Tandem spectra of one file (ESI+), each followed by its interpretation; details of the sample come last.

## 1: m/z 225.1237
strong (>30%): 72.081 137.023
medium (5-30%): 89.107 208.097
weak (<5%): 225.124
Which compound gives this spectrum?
The ion is C11H17N2O3+. Class: Benzene and substituted derivatives. (p = 1.00). Retention 2.0 min.
Assigned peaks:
- 72.081: C4H10N+
- 89.107: C4H13N2+
- 137.023: C7H5O3+ loss of C4H12N2
- 208.097: C11H14NO3+ loss of NH3
- 225.124: precursor

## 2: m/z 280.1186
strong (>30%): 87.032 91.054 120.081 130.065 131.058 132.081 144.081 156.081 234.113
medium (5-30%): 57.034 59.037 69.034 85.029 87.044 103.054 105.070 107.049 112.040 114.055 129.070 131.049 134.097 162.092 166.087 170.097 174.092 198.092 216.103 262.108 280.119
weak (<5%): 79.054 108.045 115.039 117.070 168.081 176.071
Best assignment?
The ion is C14H18NO5+. (p = 1.00). Retention 2.0 min.
Assigned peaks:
- 57.034: C3H5O+
- 69.034: C4H5O+
- 85.029: C4H5O2+
- 87.044: C4H7O2+
- 91.054: C7H7+
- 103.054: C8H7+
- 105.070: C8H9+
- 107.049: C7H7O+
- 108.045: C6H6NO+
- 112.040: C5H6NO2+
- 114.055: C5H8NO2+
- 120.081: C8H10N+
- 129.070: C10H9+
- 130.065: C9H8N+
- 131.049: C9H7O+
- 132.081: C9H10N+
- 134.097: C9H12N+
- 144.081: C10H10N+
- 156.081: C11H10N+
- 162.092: C10H12NO+
- 166.087: C9H12NO2+
- 168.081: C12H10N+
- 170.097: C12H12N+
- 174.092: C11H12NO+
- 198.092: C13H12NO+ loss of CH6O4
- 216.103: C13H14NO2+ loss of CH2O2 + H2O
- 234.113: C13H16NO3+ loss of CH2O2
- 262.108: C14H16NO4+ loss of H2O
- 280.119: precursor

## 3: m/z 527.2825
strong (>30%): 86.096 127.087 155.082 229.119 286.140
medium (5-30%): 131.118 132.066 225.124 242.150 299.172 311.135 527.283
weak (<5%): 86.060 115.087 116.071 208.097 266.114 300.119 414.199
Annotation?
Likely formula C23H38N6O8 ([M+H]+, ion C23H39N6O8+). Class: Polypeptides. (p = 0.93). Retention 2.0 min.
Ranked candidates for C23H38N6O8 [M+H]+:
- 0.09 CC(C)CC(NC(=O)CN)C(=O)NC(C)C(=O)NCC(=O)N1CCCC1C(=O)N1C(O)CCC1C(=O)O
- 0.05 CC(C)CC(NC(=O)CN)C(=O)NC(C)C(=O)NCC(=O)N1CCCC1C(=O)N1CC(O)CC1C(=O)O (in silico)
- 0.86 not listed
Assigned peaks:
- 86.096: C5H12N+
- 127.087: C6H11N2O+
- 131.118: C6H15N2O+
- 132.066: C5H10NO3+
- 155.082: C7H11N2O2+
- 225.124: C11H17N2O3+
- 229.119: C10H17N2O4+
- 242.150: C11H20N3O3+
- 266.114: C12H16N3O4+
- 286.140: C12H20N3O5+
- 299.172: C13H23N4O4+
- 311.135: C13H19N4O5+
- 527.283: precursor

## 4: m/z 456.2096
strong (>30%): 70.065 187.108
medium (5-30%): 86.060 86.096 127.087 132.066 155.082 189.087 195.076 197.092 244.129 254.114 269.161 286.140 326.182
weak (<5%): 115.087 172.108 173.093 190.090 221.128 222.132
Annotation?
Likely formula C19H29N5O8 ([M+H]+, ion C19H30N5O8+). (p = 0.96). Retention 2.0 min.
Assigned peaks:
- 70.065: C4H8N+
- 86.060: C4H8NO+
- 86.096: C5H12N+
- 127.087: C6H11N2O+
- 132.066: C5H10NO3+
- 155.082: C7H11N2O2+
- 187.108: C8H15N2O3+
- 189.087: C7H13N2O4+
- 195.076: C9H11N2O3+
- 197.092: C9H13N2O3+
- 244.129: C10H18N3O4+
- 254.114: C11H16N3O4+
- 269.161: C12H21N4O3+
- 286.140: C12H20N3O5+

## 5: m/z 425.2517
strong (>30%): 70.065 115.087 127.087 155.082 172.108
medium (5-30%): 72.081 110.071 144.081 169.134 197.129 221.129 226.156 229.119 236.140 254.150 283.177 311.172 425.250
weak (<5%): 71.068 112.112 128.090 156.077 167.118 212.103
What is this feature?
Likely formula C19H32N6O5 ([M+H]+, ion C19H33N6O5+). Class: Polypeptides. (p = 0.99). Retention 2.0 min.
Ranked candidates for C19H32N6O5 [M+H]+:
- 0.12 CC(C)C(NC(=O)C1CCCN1C(=O)CN)C(=O)NCC(=O)N1CCCC1C(N)=O (in silico)
- 0.88 not listed
Assigned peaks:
- 70.065: C4H8N+
- 72.081: C4H10N+
- 110.071: C5H8N3+
- 112.112: C7H14N+
- 115.087: C5H11N2O+
- 127.087: C6H11N2O+
- 144.081: C10H10N+
- 155.082: C7H11N2O2+
- 167.118: C9H15N2O+
- 169.134: C9H17N2O+
- 172.108: C7H14N3O2+
- 197.129: C10H17N2O2+
- 212.103: C9H14N3O3+
- 221.129: C12H17N2O2+
- 226.156: C11H20N3O2+
- 229.119: C10H17N2O4+
- 236.140: C12H18N3O2+
- 254.150: C12H20N3O3+
- 283.177: C13H23N4O3+
- 311.172: C14H23N4O4+
- 425.250: precursor

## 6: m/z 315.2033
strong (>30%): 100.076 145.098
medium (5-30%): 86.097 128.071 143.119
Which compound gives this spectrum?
Likely formula C14H26N4O4 ([M+H]+, ion C14H27N4O4+). Class: Carboxylic acids and derivatives. (p = 0.97). Retention 2.0 min.
Assigned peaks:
- 86.097: C5H12N+
- 100.076: C5H10NO+
- 128.071: C6H10NO2+
- 143.119: C7H15N2O+
- 145.098: C6H13N2O2+

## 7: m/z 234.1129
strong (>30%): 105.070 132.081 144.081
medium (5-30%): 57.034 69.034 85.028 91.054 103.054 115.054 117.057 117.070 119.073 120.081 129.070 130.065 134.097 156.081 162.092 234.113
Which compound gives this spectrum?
The ion is C13H16NO3+. (p = 1.00) Possibly an in-source product of scan 2. Retention 2.0 min.
Assigned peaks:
- 57.034: C3H5O+
- 69.034: C4H5O+
- 85.028: C4H5O2+
- 91.054: C7H7+
- 103.054: C8H7+
- 105.070: C8H9+
- 115.054: C9H7+
- 117.070: C9H9+
- 120.081: C8H10N+
- 129.070: C10H9+
- 130.065: C9H8N+
- 132.081: C9H10N+
- 134.097: C9H12N+
- 144.081: C10H10N+ loss of C3H6O3
- 156.081: C11H10N+ loss of C2H6O3
- 162.092: C10H12NO+ loss of C3H4O2
- 234.113: precursor

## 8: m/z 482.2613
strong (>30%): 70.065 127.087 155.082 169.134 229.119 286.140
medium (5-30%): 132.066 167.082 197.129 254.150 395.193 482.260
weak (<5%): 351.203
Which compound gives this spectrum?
Likely formula C22H35N5O7 ([M+H]+, ion C22H36N5O7+). Class: Polypeptides. (p = 1.00). Retention 2.0 min.
Ranked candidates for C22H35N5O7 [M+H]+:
- 0.20 CC(C)C(NC(=O)C1CCCN1)C(=O)NCC(=O)N1CCCC1C(=O)N1CC(O)CC1C(=O)O (in silico)
- 0.80 not listed
Assigned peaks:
- 70.065: C4H8N+
- 127.087: C6H11N2O+
- 132.066: C5H10NO3+
- 155.082: C7H11N2O2+
- 167.082: C8H11N2O2+
- 169.134: C9H17N2O+
- 197.129: C10H17N2O2+
- 229.119: C10H17N2O4+
- 254.150: C12H20N3O3+
- 286.140: C12H20N3O5+
- 351.203: C17H27N4O4+
- 395.193: C18H27N4O6+ loss of C4H9NO
- 482.260: precursor

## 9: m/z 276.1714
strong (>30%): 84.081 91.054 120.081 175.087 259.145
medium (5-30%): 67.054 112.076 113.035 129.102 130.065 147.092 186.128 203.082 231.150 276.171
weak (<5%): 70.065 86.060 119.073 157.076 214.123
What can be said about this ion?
Likely formula C15H21N3O2 ([M+H]+, ion C15H22N3O2+). Class: Carboxylic acids and derivatives. (p = 0.97). Retention 2.0 min.
Ranked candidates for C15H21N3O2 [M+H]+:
- 0.17 3-(4-aminobutyl)-6-benzylpiperazine-2,5-dione, NCCCCC1NC(=O)C(Cc2ccccc2)NC1=O
- 0.05 CC(C)(N)CC1NC(=O)C(Cc2ccccc2)NC1=O (in silico)
- 0.78 not listed
Assigned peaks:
- 67.054: C5H7+
- 84.081: C5H10N+
- 86.060: C4H8NO+
- 91.054: C7H7+
- 112.076: C6H10NO+
- 113.035: C4H5N2O2+
- 120.081: C8H10N+
- 129.102: C6H13N2O+
- 130.065: C9H8N+
- 147.092: C9H11N2+
- 157.076: C10H9N2+
- 175.087: C10H11N2O+
- 186.128: C13H16N+ loss of C2H6N2O2
- 203.082: C11H11N2O2+ loss of C4H11N
- 231.150: C14H19N2O+ loss of CH3NO
- 259.145: C15H19N2O2+ loss of NH3
- 276.171: precursor

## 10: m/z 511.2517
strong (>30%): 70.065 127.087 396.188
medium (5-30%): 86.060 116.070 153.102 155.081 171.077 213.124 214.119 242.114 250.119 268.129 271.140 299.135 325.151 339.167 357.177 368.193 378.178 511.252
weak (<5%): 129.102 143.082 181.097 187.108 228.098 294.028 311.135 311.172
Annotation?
Likely formula C22H34N6O8 ([M+H]+, ion C22H35N6O8+). Class: Polypeptides. (p = 0.99). Retention 2.0 min.
Assigned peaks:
- 70.065: C4H8N+
- 86.060: C4H8NO+
- 116.070: C5H10NO2+
- 127.087: C6H11N2O+
- 143.082: C6H11N2O2+
- 153.102: C8H13N2O+
- 155.081: C7H11N2O2+
- 171.077: C7H11N2O3+
- 181.097: C9H13N2O2+
- 187.108: C8H15N2O3+
- 213.124: C10H17N2O3+
- 214.119: C9H16N3O3+
- 242.114: C10H16N3O4+
- 250.119: C12H16N3O3+
- 268.129: C12H18N3O4+
- 271.140: C11H19N4O4+
- 299.135: C12H19N4O5+
- 311.135: C13H19N4O5+
- 311.172: C14H23N4O4+
- 325.151: C14H21N4O5+
- 339.167: C15H23N4O5+
- 357.177: C15H25N4O6+
- 368.193: C16H26N5O5+
- 378.178: C17H24N5O5+
- 396.188: C17H26N5O6+
- 511.252: precursor

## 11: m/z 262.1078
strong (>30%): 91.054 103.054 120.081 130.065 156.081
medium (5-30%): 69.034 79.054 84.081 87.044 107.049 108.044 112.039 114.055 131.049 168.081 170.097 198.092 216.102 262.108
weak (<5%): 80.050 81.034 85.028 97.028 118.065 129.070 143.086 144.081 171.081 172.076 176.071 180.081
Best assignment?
The ion is C14H16NO4+. (p = 0.99). Retention 2.0 min.
Assigned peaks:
- 69.034: C4H5O+
- 79.054: C6H7+
- 80.050: C5H6N+
- 81.034: C5H5O+
- 84.081: C5H10N+
- 85.028: C4H5O2+
- 87.044: C4H7O2+
- 91.054: C7H7+
- 103.054: C8H7+
- 107.049: C7H7O+
- 108.044: C6H6NO+
- 112.039: C5H6NO2+
- 114.055: C5H8NO2+
- 118.065: C8H8N+
- 120.081: C8H10N+
- 130.065: C9H8N+
- 131.049: C9H7O+
- 143.086: C11H11+
- 156.081: C11H10N+
- 168.081: C12H10N+ loss of C2H6O4
- 170.097: C12H12N+ loss of C2H4O4
- 176.071: C10H10NO2+ loss of C4H6O2
- 198.092: C13H12NO+ loss of CH2O2 + H2O
- 216.102: C13H14NO2+ loss of CH2O2
- 262.108: precursor

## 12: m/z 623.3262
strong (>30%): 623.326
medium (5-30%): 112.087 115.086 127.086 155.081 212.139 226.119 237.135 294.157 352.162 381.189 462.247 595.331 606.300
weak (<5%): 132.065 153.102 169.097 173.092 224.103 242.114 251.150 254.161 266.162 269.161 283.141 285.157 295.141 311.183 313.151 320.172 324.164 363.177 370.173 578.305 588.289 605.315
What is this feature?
The ion is C26H43N10O8+. Class: Carboxylic acids and derivatives. (p = 0.97). Retention 2.0 min.
Assigned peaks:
- 112.087: C5H10N3+
- 115.086: C5H11N2O+
- 127.086: C6H11N2O+
- 132.065: C5H10NO3+
- 153.102: C8H13N2O+
- 155.081: C7H11N2O2+
- 169.097: C8H13N2O2+
- 173.092: C7H13N2O3+
- 212.139: C10H18N3O2+
- 224.103: C10H14N3O3+
- 226.119: C10H16N3O3+
- 237.135: C11H17N4O2+
- 242.114: C10H16N3O4+
- 251.150: C12H19N4O2+
- 254.161: C11H20N5O2+
- 266.162: C12H20N5O2+
- 269.161: C12H21N4O3+
- 294.157: C13H20N5O3+
- 311.183: C13H23N6O3+
- 352.162: C15H22N5O5+
- 381.189: C16H25N6O5+
- 462.247: C21H32N7O5+
- 578.305: C25H40N9O7+ loss of CH3NO
- 588.289: C26H38N9O7+ loss of H2O + NH3
- 595.331: C25H43N10O7+ loss of CO
- 605.315: C26H41N10O7+ loss of H2O
- 606.300: C26H40N9O8+ loss of NH3
- 623.326: precursor

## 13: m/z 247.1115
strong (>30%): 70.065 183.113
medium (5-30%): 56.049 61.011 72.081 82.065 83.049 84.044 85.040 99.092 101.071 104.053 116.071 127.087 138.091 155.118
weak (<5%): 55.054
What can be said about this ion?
Likely formula C10H18N2O3S ([M+H]+, ion C10H19N2O3S+). Class: Carboxylic acids and derivatives. (p = 0.98). Retention 1.9 min.
Assigned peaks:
- 55.054: C4H7+
- 56.049: C3H6N+
- 61.011: C2H5S+
- 70.065: C4H8N+
- 72.081: C4H10N+
- 82.065: C5H8N+
- 83.049: C5H7O+
- 84.044: C4H6NO+
- 85.040: C3H5N2O+
- 99.092: C5H11N2+
- 101.071: C4H9N2O+
- 104.053: C4H10NS+
- 116.071: C5H10NO2+
- 127.087: C6H11N2O+
- 138.091: C8H12NO+
- 155.118: C8H15N2O+ loss of C2H4O2S
- 183.113: C9H15N2O2+ loss of CH4OS

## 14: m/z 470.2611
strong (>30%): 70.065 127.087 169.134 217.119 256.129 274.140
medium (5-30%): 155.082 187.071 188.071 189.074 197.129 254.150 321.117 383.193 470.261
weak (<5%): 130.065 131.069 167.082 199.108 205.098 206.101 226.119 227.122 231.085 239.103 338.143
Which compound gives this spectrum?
Likely formula C21H35N5O7 ([M+H]+, ion C21H36N5O7+). Class: Polypeptides. (p = 0.91). Retention 2.0 min.
Ranked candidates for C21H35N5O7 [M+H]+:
- 0.13 CC(C)C(NC(=O)C1CCCN1)C(=O)NCC(=O)N1CCCC1C(=O)NC(C(=O)O)C(C)O (in silico)
- 0.87 not listed
Assigned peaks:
- 70.065: C4H8N+
- 127.087: C6H11N2O+
- 130.065: C9H8N+
- 155.082: C7H11N2O2+
- 169.134: C9H17N2O+
- 187.071: C7H11N2O4+
- 188.071: C11H10NO2+
- 197.129: C10H17N2O2+
- 199.108: C9H15N2O3+
- 205.098: C11H13N2O2+
- 217.119: C9H17N2O4+
- 226.119: C10H16N3O3+
- 254.150: C12H20N3O3+
- 256.129: C11H18N3O4+
- 274.140: C11H20N3O5+
- 383.193: C17H27N4O6+ loss of C4H9NO
- 470.261: precursor

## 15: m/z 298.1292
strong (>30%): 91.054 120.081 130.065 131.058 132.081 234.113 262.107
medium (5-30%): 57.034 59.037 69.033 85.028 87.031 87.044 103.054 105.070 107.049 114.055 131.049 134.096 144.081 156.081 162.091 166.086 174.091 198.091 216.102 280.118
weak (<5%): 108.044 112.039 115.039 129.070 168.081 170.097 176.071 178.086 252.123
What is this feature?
The ion is C14H20NO6+. Class: Carboxylic acids and derivatives. (p = 1.00). Retention 2.0 min.
Assigned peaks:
- 57.034: C3H5O+
- 69.033: C4H5O+
- 85.028: C4H5O2+
- 87.044: C4H7O2+
- 91.054: C7H7+
- 103.054: C8H7+
- 105.070: C8H9+
- 107.049: C7H7O+
- 108.044: C6H6NO+
- 114.055: C5H8NO2+
- 120.081: C8H10N+
- 130.065: C9H8N+
- 131.049: C9H7O+
- 132.081: C9H10N+
- 134.096: C9H12N+
- 144.081: C10H10N+
- 156.081: C11H10N+
- 162.091: C10H12NO+
- 166.086: C9H12NO2+
- 170.097: C12H12N+
- 174.091: C11H12NO+
- 198.091: C13H12NO+
- 216.102: C13H14NO2+ loss of CH6O4
- 234.113: C13H16NO3+ loss of CH2O2 + H2O
- 262.107: C14H16NO4+ loss of 2 H2O
- 280.118: C14H18NO5+ loss of H2O

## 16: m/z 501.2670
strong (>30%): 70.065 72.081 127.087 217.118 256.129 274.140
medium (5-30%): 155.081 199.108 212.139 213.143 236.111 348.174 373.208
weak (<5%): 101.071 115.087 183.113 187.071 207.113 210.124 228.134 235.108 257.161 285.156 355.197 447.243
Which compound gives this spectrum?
Likely formula C21H36N6O8 ([M+H]+, ion C21H37N6O8+). Class: Polypeptides. (p = 0.99). Retention 2.0 min.
Assigned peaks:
- 70.065: C4H8N+
- 72.081: C4H10N+
- 127.087: C6H11N2O+
- 155.081: C7H11N2O2+
- 183.113: C9H15N2O2+
- 187.071: C7H11N2O4+
- 199.108: C9H15N2O3+
- 212.139: C10H18N3O2+
- 217.118: C9H17N2O4+
- 235.108: C12H15N2O3+
- 256.129: C11H18N3O4+
- 274.140: C11H20N3O5+
- 285.156: C12H21N4O4+
- 373.208: C16H29N4O6+

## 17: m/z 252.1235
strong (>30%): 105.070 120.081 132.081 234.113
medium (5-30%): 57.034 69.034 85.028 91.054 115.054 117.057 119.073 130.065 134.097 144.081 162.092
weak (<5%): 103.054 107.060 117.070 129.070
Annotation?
The ion is C13H18NO4+. (p = 1.00). Retention 2.0 min.
Assigned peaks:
- 57.034: C3H5O+
- 69.034: C4H5O+
- 85.028: C4H5O2+
- 91.054: C7H7+
- 103.054: C8H7+
- 105.070: C8H9+
- 115.054: C9H7+
- 120.081: C8H10N+
- 130.065: C9H8N+
- 132.081: C9H10N+
- 134.097: C9H12N+
- 144.081: C10H10N+
- 162.092: C10H12NO+ loss of C3H6O3
- 234.113: C13H16NO3+ loss of H2O

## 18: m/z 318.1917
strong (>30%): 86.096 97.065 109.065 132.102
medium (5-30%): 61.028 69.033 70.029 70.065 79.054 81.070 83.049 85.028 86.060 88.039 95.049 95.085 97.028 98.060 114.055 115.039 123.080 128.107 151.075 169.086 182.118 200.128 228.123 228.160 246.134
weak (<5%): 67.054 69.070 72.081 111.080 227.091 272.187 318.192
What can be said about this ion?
Likely formula C15H27NO6 ([M+H]+, ion C15H28NO6+). Class: Carboxylic acids and derivatives. (p = 0.82). Retention 2.0 min.
Assigned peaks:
- 61.028: C2H5O2+
- 67.054: C5H7+
- 69.033: C4H5O+
- 69.070: C5H9+
- 70.029: C3H4NO+
- 70.065: C4H8N+
- 72.081: C4H10N+
- 79.054: C6H7+
- 81.070: C6H9+
- 83.049: C5H7O+
- 85.028: C4H5O2+
- 86.060: C4H8NO+
- 86.096: C5H12N+
- 88.039: C3H6NO2+
- 95.049: C6H7O+
- 95.085: C7H11+
- 97.028: C5H5O2+
- 97.065: C6H9O+
- 98.060: C5H8NO+
- 109.065: C7H9O+
- 114.055: C5H8NO2+
- 115.039: C5H7O3+
- 123.080: C8H11O+
- 128.107: C7H14NO+
- 132.102: C6H14NO2+
- 151.075: C9H11O2+
- 169.086: C9H13O3+
- 182.118: C10H16NO2+
- 200.128: C10H18NO3+
- 228.123: C11H18NO4+ loss of C4H10O2
- 228.160: C12H22NO3+ loss of C3H6O3
- 246.134: C11H20NO5+ loss of C4H8O
- 272.187: C14H26NO4+ loss of CH2O2
- 318.192: precursor

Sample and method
Species: Burkholderia
Mass spectrometer: Orbitrap ID-X
Run details: method: Orbitrap ID-X LC-MS/MS; medium: 2S4G; extract: butanol
Project: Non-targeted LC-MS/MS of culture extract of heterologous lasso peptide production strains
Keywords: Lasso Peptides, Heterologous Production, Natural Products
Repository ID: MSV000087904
